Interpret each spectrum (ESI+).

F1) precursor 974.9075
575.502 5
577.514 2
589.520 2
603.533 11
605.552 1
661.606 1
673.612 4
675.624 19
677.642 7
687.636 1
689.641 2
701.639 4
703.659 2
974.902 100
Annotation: Level 3: TG 59:2 | C62H116O6 | [M+NH4]+. RT = 11.5 min.
Assigned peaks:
- 974.902 precursor
- 703.659 C46H87O4+
- 701.639 C46H85O4+
- 689.641 C45H85O4+
- 677.642 C44H85O4+
- 675.624 C44H83O4+
- 673.612 C44H81O4+
- 605.552 C39H73O4+
- 603.533 C39H71O4+
- 589.520 C38H69O4+
- 577.514 C37H69O4+
- 575.502 C37H67O4+

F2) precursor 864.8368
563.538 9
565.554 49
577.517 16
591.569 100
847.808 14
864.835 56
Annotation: Tentative composition C55H110NO5+. RT = 11.3 min.
Assigned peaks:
- 864.835 precursor
- 847.808 C55H107O5+ (loss of NH3)
- 591.569 C39H75O3+
- 565.554 C37H73O3+
- 563.538 C37H71O3+

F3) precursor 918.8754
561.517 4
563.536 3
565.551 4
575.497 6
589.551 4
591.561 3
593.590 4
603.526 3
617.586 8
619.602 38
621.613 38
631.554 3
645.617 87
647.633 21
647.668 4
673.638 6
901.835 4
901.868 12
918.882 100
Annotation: Tentative composition C59H116NO5+. RT = 11.5 min.
Assigned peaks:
- 918.882 precursor
- 647.668 C44H87O2+
- 647.633 C43H83O3+
- 645.617 C43H81O3+
- 621.613 C41H81O3+
- 619.602 C41H79O3+
- 617.586 C41H77O3+
- 589.551 C39H73O3+
- 565.551 C37H73O3+

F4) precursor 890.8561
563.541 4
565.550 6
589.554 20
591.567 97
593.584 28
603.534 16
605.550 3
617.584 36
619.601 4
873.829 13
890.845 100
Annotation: Tentative composition C57H112NO5+. RT = 11.3 min.
Assigned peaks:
- 890.845 precursor
- 873.829 C57H109O5+ (loss of NH3)
- 619.601 C41H79O3+
- 617.584 C41H77O3+
- 593.584 C39H77O3+
- 591.567 C39H75O3+
- 589.554 C39H73O3+
- 565.550 C37H73O3+

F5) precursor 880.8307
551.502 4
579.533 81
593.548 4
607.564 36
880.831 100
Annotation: Level 3: TG 52:0 | C55H106O6 | [M+NH4]+. RT = 11.1 min.
Assigned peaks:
- 880.831 precursor
- 607.564 C39H75O4+
- 593.548 C38H73O4+
- 579.533 C37H71O4+
- 551.502 C35H67O4+

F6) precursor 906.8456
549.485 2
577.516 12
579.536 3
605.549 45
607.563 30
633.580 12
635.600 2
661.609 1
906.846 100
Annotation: triacylglycerol; TG 54:1; C57H108O6; [M+NH4]+. RT = 11.1 min.
Assigned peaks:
- 906.846 precursor
- 635.600 C41H79O4+
- 633.580 C41H77O4+
- 607.563 C39H75O4+
- 605.549 C39H73O4+
- 579.536 C37H71O4+
- 577.516 C37H69O4+
- 549.485 C35H65O4+

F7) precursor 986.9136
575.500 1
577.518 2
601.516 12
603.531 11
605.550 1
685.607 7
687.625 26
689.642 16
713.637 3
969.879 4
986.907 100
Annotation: [M+NH4]+ of TG 60:3, C63H116O6 (rule-based lipid annotation). RT = 11.4 min.
Assigned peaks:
- 986.907 precursor
- 969.879 C63H117O6+ (loss of NH3)
- 713.637 C47H85O4+
- 689.642 C45H85O4+
- 687.625 C45H83O4+
- 685.607 C45H81O4+
- 603.531 C39H71O4+
- 601.516 C39H69O4+
- 577.518 C37H69O4+
- 575.500 C37H67O4+

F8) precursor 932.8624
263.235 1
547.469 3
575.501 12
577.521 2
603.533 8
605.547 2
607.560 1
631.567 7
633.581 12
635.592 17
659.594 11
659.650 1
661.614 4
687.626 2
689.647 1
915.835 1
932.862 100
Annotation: triacylglycerol; TG 56:2; C59H110O6; [M+NH4]+. RT = 11.2 min.
Assigned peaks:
- 932.862 precursor
- 915.835 C59H111O6+ (loss of NH3)
- 687.626 C45H83O4+
- 661.614 C43H81O4+
- 659.594 C43H79O4+
- 635.592 C41H79O4+
- 633.581 C41H77O4+
- 631.567 C41H75O4+
- 605.547 C39H73O4+
- 603.533 C39H71O4+
- 577.521 C37H69O4+
- 575.501 C37H67O4+
- 547.469 C35H63O4+

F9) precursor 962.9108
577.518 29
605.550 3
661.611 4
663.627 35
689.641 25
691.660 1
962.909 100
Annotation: triacylglycerol; TG 58:1; C61H116O6; [M+NH4]+. Sum composition; the individual chains are not resolved. RT = 11.6 min.
Assigned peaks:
- 962.909 precursor
- 689.641 C45H85O4+
- 663.627 C43H83O4+
- 661.611 C43H81O4+
- 605.550 C39H73O4+
- 577.518 C37H69O4+

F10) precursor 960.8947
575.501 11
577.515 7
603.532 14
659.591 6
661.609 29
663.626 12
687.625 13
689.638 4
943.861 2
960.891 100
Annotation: Level 3: TG 58:2 | C61H114O6 | [M+NH4]+. RT = 11.4 min.
Assigned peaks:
- 960.891 precursor
- 943.861 C61H115O6+ (loss of NH3)
- 689.638 C45H85O4+
- 687.625 C45H83O4+
- 663.626 C43H83O4+
- 661.609 C43H81O4+
- 659.591 C43H79O4+
- 603.532 C39H71O4+
- 577.515 C37H69O4+
- 575.501 C37H67O4+

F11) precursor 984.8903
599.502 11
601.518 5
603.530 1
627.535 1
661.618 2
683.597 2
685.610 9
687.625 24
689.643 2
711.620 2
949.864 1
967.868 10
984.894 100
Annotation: Lipid: TG 60:4 (C63H114O6, [M+NH4]+). RT = 11.2 min.
Assigned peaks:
- 984.894 precursor
- 967.868 C63H115O6+ (loss of NH3)
- 689.643 C45H85O4+
- 687.625 C45H83O4+
- 685.610 C45H81O4+
- 683.597 C45H79O4+
- 627.535 C41H71O4+
- 603.530 C39H71O4+
- 601.518 C39H69O4+
- 599.502 C39H67O4+

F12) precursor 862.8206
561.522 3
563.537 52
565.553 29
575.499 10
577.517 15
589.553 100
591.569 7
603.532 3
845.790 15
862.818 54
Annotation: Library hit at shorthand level: TG O-52:2 | C55H104O5 | [M+NH4]+. RT = 11.0 min.
Assigned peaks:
- 862.818 precursor
- 591.569 C39H75O3+
- 589.553 C39H73O3+
- 577.517 C37H69O4+
- 563.537 C37H71O3+
- 561.522 C37H69O3+

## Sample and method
Sample origin: Homo sapiens
Study design: Obese subfertile women underwent a very low energy diet with liquid meal replacement or standard dietary counseling and education. Plasma was profiled before and after the intervention to assess metabolic effects of weight reduction.
Run details: material: plasma
Title: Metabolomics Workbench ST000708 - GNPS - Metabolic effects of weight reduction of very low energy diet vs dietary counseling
